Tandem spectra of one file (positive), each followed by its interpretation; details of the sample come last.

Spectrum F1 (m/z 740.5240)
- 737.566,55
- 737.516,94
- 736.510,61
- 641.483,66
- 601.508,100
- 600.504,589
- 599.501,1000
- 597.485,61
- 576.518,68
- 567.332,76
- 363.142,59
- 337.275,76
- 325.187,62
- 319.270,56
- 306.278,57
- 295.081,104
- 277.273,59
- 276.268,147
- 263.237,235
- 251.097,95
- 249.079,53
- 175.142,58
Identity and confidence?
phosphatidylethanolamine; PE 36:4; C41H74NO8P; [M+H]+. Sum composition; the individual chains are not resolved. Retention time: 615 s.
Peak formulas, by exact mass: 263.237 = C18H31O+; 276.268 = C19H34N+; 306.278 = C20H36NO+; 337.275 = C21H37O3+; 599.501 = C39H67O4+

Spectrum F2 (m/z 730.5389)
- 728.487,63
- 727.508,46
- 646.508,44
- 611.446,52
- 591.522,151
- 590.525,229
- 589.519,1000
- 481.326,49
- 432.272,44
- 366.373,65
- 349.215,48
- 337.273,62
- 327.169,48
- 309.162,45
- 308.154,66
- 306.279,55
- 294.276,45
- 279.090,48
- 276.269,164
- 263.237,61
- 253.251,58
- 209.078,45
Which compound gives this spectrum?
[M+H]+ of PE 35:2, C40H76NO8P (rule-based lipid annotation). Retention time: 589 s.
Peak formulas, by exact mass: 263.237 = C18H31O+; 276.269 = C19H34N+; 306.279 = C20H36NO+; 309.162 = C17H26O3P+; 337.273 = C21H37O3+; 366.373 = C24H48NO+; 432.272 = C18H43NO8P+; 481.326 = C24H50O7P+; 589.519 = C38H69O4+

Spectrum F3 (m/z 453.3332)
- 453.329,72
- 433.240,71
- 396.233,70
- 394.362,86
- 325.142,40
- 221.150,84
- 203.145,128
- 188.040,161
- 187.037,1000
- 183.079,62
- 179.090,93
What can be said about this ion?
The ion is C28H46NaO3+. Another ion of the same compound would help confirm this. Retention time: 611 s.
Peak formulas, by exact mass: 183.079 = C13H11O+; 187.037 = C9H8NaO3+; 221.150 = C12H22NaO2+; 453.329 = precursor

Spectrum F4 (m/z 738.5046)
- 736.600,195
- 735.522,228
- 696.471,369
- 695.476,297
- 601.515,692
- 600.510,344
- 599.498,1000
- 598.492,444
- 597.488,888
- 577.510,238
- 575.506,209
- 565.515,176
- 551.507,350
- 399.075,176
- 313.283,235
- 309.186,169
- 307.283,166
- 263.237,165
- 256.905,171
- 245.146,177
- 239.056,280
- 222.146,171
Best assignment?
phosphatidylethanolamine; PE 36:5; C41H72NO8P; [M+H]+. Only the total of carbons and double bonds is known. Retention time: 517 s.
Peak formulas, by exact mass: 263.237 = C18H31O+; 309.186 = C21H25O2+; 551.507 = C38H65NO+•; 597.488 = C39H65O4+; 696.471 = C39H69O8P+•

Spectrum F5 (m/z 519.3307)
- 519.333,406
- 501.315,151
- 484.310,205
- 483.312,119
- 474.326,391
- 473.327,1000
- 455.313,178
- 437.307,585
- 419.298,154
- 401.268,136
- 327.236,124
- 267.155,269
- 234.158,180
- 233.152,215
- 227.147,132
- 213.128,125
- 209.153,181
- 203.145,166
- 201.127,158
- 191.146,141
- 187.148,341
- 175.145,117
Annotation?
The ion is C30H47O7+. Retention time: 261 s.
Structure candidates for C30H46O7 [M+H]+, most likely first: Corosin, CC1CCC2(C(=O)O)CCC3(C)C(=CCC4C5(C)CC(O)C(O)C(C)(C(=O)O)C5CCC43C)C2C1(C)O, p=13%; something else, p=87%
Peak formulas, by exact mass: 187.148 = C14H19+; 201.127 = C14H17O+; 209.153 = C13H21O2+; 213.128 = C15H17O+; 233.152 = C15H21O2+; 401.268 = C25H37O4+; 437.307 = C29H41O3+ (loss of CH6O4); 455.313 = C29H43O4+ (loss of CH2O2 + H2O); 473.327 = C29H45O5+ (loss of CH2O2); 483.312 = C30H43O5+ (loss of 2 H2O); 519.333 = precursor

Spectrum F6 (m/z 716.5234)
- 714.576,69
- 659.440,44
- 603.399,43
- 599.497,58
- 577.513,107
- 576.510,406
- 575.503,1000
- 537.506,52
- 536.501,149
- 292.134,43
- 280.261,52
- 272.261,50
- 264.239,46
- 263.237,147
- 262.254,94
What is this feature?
phosphatidylethanolamine; PE 34:2; C39H74NO8P; [M+H]+. Only the total of carbons and double bonds is known. Retention time: 578 s.
Peak formulas, by exact mass: 263.237 = C18H31O+; 292.134 = C19H18NO2+; 536.501 = C34H66NO3+; 575.503 = C37H67O4+; 576.510 = C33H71NO4P+; 603.399 = C32H60O8P+

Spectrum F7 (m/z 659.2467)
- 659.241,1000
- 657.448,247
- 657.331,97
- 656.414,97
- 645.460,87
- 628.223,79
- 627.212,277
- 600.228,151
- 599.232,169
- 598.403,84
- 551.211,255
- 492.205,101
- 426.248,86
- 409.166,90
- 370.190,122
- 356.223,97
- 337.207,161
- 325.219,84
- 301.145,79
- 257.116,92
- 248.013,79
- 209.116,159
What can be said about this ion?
Not annotated. Retention time: 489 s.

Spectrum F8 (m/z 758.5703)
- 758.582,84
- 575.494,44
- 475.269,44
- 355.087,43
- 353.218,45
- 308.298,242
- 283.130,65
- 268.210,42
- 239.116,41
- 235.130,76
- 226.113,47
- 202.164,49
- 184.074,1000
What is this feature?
[M+H]+ of PC 34:2, C42H80NO8P (rule-based lipid annotation). Sum composition; the individual chains are not resolved. Retention time: 629 s.
Peak formulas, by exact mass: 184.074 = C5H15NO4P+; 283.130 = C11H24O6P+

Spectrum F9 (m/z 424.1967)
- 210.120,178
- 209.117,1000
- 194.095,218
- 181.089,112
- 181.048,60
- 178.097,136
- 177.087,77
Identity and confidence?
Ion C21H30NO8+, likely [M+NH4]+ of C21H26O8; structure open. Retention time: 310 s.
Structure candidates for C21H26O8 [M+NH4]+, most likely first: COc1cc(CC(C)Oc2c(OC)cc(C(=O)O)cc2OC)cc(OC)c1OC (in silico), p=11%; CCC(OC(=O)c1cc(O)c(OC)c(OC)c1)c1cc(OC)c(OC)c(OC)c1 (in silico), p=4%; something else, p=85%
Peak formulas, by exact mass: 181.089 = C13H11N+•; 209.117 = C12H17O3+

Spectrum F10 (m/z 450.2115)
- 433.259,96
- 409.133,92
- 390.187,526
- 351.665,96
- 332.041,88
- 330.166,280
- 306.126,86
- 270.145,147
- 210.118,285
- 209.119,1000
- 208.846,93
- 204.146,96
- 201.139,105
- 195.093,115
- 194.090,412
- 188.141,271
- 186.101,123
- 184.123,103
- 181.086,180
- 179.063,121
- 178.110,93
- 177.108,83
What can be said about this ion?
The ion is C23H32NO8+. Another ion of the same compound would help confirm this. Retention time: 324 s.
Peak formulas, by exact mass: 181.086 = C10H13O3+; 209.119 = C15H15N+•; 270.145 = C14H22O5+•; 330.166 = C16H26O7+•

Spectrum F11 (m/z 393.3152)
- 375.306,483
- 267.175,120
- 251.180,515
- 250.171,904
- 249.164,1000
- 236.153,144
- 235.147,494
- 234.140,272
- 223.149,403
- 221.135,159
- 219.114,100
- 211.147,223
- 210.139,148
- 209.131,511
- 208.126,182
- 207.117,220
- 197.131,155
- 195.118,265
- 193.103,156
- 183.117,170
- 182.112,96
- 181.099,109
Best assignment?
Ion formula probably C28H41O+. Retention time: 525 s.
Peak formulas, by exact mass: 183.117 = C14H15+; 207.117 = C16H15+; 209.131 = C16H17+; 211.147 = C16H19+; 223.149 = C17H19+; 234.140 = C18H18+•; 235.147 = C18H19+; 249.164 = C19H21+; 250.171 = C19H22+•; 251.180 = C19H23+; 267.175 = C19H23O+; 375.306 = C28H39+ (loss of H2O)

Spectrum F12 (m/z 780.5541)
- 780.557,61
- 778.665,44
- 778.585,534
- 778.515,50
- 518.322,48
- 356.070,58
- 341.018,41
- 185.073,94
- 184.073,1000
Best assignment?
Fragments are those of a phosphatidylcholine. Mass fits PC 36:5, C44H78NO8P, as [M+H]+. Sum composition; the individual chains are not resolved. Retention time: 616 s.
Peak formulas, by exact mass: 184.073 = C5H15NO4P+; 518.322 = C26H49NO7P+; 780.557 = precursor

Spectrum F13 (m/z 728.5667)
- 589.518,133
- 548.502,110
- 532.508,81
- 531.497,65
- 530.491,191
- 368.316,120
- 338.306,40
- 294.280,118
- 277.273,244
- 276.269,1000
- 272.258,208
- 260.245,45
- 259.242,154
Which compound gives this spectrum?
[M+H]+ of HexCer 35:2;O3, C41H77NO9. Retention time: 583 s.
Peak formulas, by exact mass: 259.242 = C19H31+; 272.258 = C16H34NO2+; 276.269 = C19H34N+; 294.280 = C19H36NO+; 338.306 = C21H40NO2+; 368.316 = C22H42NO3+; 530.491 = C35H64NO2+; 532.508 = C35H66NO2+; 548.502 = C35H66NO3+; 589.518 = C38H69O4+

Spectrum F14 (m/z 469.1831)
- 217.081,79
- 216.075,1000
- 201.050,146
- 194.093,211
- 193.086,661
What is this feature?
Ion C24H30NaO8+, likely [M+Na]+ of C24H30O8; structure open. Retention time: 358 s.
Peak formulas, by exact mass: 193.086 = C11H13O3+; 194.093 = C11H14O3+•; 216.075 = C11H13NaO3+•

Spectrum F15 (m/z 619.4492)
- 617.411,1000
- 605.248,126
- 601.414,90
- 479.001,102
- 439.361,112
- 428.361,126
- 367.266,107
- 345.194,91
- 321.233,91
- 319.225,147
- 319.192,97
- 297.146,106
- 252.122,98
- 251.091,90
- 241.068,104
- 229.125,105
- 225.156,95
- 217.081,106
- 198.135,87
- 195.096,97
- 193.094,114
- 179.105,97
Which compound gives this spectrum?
Unassigned. Retention time: 520 s.

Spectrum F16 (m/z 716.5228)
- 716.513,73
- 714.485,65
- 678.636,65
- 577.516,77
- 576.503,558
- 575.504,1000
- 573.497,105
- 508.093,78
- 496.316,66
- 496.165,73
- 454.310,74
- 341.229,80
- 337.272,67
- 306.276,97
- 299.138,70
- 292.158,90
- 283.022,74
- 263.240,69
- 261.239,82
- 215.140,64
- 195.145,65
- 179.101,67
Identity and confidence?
phosphatidylethanolamine; PE 34:2; C39H74NO8P; [M+H]+. Sum composition; the individual chains are not resolved. Retention time: 505 s.
Peak formulas, by exact mass: 337.272 = C21H37O3+; 454.310 = C25H45NO4P+; 575.504 = C37H67O4+; 577.516 = C37H69O4+

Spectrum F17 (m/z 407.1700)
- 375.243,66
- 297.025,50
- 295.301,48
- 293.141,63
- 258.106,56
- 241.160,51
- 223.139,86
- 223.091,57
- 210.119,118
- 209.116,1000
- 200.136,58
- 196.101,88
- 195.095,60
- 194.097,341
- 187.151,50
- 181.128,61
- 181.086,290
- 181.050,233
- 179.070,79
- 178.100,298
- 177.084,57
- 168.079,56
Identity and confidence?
The ion is C21H27O8+. Another ion of the same compound would help confirm this. Retention time: 309 s.
Peak formulas, by exact mass: 179.070 = C10H11O3+; 181.050 = C9H9O4+; 181.086 = C10H13O3+; 209.116 = C12H17O3+; 241.160 = C17H21O+

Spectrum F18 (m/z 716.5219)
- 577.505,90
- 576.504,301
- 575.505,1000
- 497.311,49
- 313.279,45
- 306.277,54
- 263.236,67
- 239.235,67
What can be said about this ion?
PE 34:2, C39H74NO8P, [M+H]+; phosphatidylethanolamine by its class-specific fragments. Retention time: 510 s.
Peak formulas, by exact mass: 263.236 = C18H31O+; 575.505 = C37H67O4+

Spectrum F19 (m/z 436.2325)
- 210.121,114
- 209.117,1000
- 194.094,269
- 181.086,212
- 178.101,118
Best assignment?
Ion C23H34NO7+, likely [M+NH4]+ of C23H30O7; structure open. Retention time: 319 s.
Structure candidates for C23H30O7 [M+NH4]+, most likely first: COc1cc(CC(C)Oc2c(OC)cc(C=CCO)cc2OC)cc(OC)c1OC, p=15%; something else, p=85%
Peak formulas, by exact mass: 181.086 = C10H13O3+; 194.094 = C11H14O3+•; 209.117 = C12H17O3+

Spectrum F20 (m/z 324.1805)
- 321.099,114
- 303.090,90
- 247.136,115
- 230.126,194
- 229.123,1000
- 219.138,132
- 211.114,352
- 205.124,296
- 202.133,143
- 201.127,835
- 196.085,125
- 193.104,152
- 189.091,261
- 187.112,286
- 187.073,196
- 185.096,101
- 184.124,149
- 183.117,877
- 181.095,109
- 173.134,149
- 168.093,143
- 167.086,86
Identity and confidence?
Ion C17H26NO5+, likely [M+NH4]+ of C17H22O5; structure open. Class: Prenol lipids. Retention time: 290 s.
Peak formulas, by exact mass: 168.093 = C13H12+•; 183.117 = C14H15+; 184.124 = C14H16+•; 187.112 = C13H15O+; 189.091 = C12H13O2+; 201.127 = C14H17O+; 219.138 = C14H19O2+; 229.123 = C15H17O2+ (loss of C2H9NO3)

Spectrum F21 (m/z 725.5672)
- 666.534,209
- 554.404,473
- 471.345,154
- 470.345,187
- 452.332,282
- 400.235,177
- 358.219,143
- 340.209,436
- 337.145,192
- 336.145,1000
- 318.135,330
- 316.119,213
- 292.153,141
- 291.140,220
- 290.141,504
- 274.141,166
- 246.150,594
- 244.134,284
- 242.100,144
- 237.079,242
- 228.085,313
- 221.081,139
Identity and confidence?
No annotation. Retention time: 613 s.

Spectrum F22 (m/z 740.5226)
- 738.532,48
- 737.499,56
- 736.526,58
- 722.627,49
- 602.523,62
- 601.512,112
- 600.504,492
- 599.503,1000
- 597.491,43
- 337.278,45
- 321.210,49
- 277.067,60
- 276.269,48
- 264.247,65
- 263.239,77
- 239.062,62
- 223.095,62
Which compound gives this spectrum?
phosphatidylethanolamine; PE 36:4; C41H74NO8P; [M+H]+. Retention time: 616 s.
Peak formulas, by exact mass: 276.269 = C19H34N+; 599.503 = C39H67O4+

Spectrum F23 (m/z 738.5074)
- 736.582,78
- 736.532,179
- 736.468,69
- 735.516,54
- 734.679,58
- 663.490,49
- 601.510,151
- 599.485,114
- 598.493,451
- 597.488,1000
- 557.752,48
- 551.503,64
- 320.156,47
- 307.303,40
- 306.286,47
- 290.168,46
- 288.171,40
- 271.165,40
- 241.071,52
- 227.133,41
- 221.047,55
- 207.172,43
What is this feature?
PE 36:5, C41H72NO8P, [M+H]+; phosphatidylethanolamine by its class-specific fragments. Only the total of carbons and double bonds is known. Retention time: 577 s.
Peak formulas, by exact mass: 288.171 = C14H27NO3P+; 551.503 = C35H67O4+; 597.488 = C39H65O4+

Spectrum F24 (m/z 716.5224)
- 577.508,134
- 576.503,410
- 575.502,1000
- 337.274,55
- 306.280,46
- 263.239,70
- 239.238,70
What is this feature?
[M+H]+ of PE 34:2, C39H74NO8P (rule-based lipid annotation). Retention time: 509 s.
Peak formulas, by exact mass: 239.238 = C16H31O+; 306.280 = C20H36NO+; 337.274 = C21H37O3+; 575.502 = C37H67O4+

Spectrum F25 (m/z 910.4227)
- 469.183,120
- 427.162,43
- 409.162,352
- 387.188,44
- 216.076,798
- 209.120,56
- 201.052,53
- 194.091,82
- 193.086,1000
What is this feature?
The ion is C48H64NO16+. Another ion of the same compound would help confirm this. Retention time: 360 s.
Peak formulas, by exact mass: 193.086 = C11H13O3+; 409.162 = C24H25O6+

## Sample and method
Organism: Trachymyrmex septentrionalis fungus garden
Instrument: maXis
This injection: material: fungus garden; method: C18 reversed phase, ESI, maXis Q-TOF; extract: dichloromethane/methanol
Dataset: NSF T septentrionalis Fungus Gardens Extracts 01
